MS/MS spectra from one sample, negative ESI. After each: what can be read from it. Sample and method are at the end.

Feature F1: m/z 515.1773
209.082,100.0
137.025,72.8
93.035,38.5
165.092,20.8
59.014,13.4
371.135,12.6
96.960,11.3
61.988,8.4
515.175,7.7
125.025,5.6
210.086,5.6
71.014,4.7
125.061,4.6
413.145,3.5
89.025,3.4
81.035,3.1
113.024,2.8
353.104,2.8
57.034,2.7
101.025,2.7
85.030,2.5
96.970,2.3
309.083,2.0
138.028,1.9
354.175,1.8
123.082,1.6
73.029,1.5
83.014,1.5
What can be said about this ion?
The ion is C23H31O13-. Confidence 0.98. Collision energy 27.5.
Peaks: 515.175 precursor; 371.135 C17H23O9-; 209.082 C11H13O4-; 165.092 C10H13O2-; 137.025 C7H5O3-; 125.061 C7H9O2-; 125.025 C6H5O3-; 93.035 C6H5O-; 71.014 C3H3O2-; 59.014 C2H3O2-

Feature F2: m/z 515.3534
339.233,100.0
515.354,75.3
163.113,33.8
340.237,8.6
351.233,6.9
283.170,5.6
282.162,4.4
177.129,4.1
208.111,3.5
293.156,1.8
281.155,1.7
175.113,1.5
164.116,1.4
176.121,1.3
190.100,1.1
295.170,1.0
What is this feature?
Likely formula C35H48O3 ([M-H]-, ion C35H47O3-). Likely class: Benzene and substituted derivatives. Confidence 1.00. Collision energy 27.5.
Peaks: 515.354 precursor; 351.233 C24H31O2-; 339.233 C23H31O2-; 283.170 C19H23O2-; 177.129 C12H17O-; 163.113 C11H15O-

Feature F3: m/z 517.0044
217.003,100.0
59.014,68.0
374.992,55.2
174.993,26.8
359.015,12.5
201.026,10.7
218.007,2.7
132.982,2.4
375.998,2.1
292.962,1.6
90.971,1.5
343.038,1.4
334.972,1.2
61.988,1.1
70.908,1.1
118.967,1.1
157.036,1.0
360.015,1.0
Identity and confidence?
Unassigned. Collision energy 27.5.

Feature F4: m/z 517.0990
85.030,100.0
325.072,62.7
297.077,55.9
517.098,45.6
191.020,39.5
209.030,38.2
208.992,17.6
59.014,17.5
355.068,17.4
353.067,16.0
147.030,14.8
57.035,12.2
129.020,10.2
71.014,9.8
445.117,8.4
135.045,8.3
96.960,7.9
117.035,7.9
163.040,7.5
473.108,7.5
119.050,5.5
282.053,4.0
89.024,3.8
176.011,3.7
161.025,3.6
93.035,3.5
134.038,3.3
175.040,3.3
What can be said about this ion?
The ion is C24H21O13-. Confidence 0.99. Collision energy 27.5.
Peaks: 517.098 precursor; 355.068 C15H15O10-; 353.067 C19H13O7-; 325.072 C18H13O6-; 297.077 C17H13O5-; 209.030 C6H9O8-; 191.020 C6H7O7-; 163.040 C9H7O3-; 147.030 C5H7O5-; 135.045 C8H7O2-; 129.020 C5H5O4-; 119.050 C8H7O-; 117.035 C8H5O-; 85.030 C4H5O2-; 71.014 C3H3O2-; 59.014 C2H3O2-; 57.035 C3H5O-

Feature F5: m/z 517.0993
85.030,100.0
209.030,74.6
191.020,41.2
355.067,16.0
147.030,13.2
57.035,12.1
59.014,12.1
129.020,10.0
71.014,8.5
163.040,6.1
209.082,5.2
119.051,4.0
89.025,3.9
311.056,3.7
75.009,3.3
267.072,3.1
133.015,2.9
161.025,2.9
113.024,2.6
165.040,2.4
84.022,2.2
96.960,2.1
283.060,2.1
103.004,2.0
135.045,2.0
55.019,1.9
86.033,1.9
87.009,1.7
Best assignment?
Likely formula C24H22O13 ([M-H]-, ion C24H21O13-). Likely class: Organooxygen compounds. Confidence 1.00. Collision energy 27.5.
Peaks: 355.067 C15H15O10-; 209.082 C11H13O4-; 209.030 C6H9O8-; 191.020 C6H7O7-; 163.040 C9H7O3-; 147.030 C5H7O5-; 129.020 C5H5O4-; 119.051 C8H7O-; 85.030 C4H5O2-; 71.014 C3H3O2-; 59.014 C2H3O2-; 57.035 C3H5O-

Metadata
Source given for the study: Rhynchosia volubilis
Instrument: Q Exactive
Dataset: Reference metabolome of Rhynchosia volubilis, several tissues, redundant spectra removed
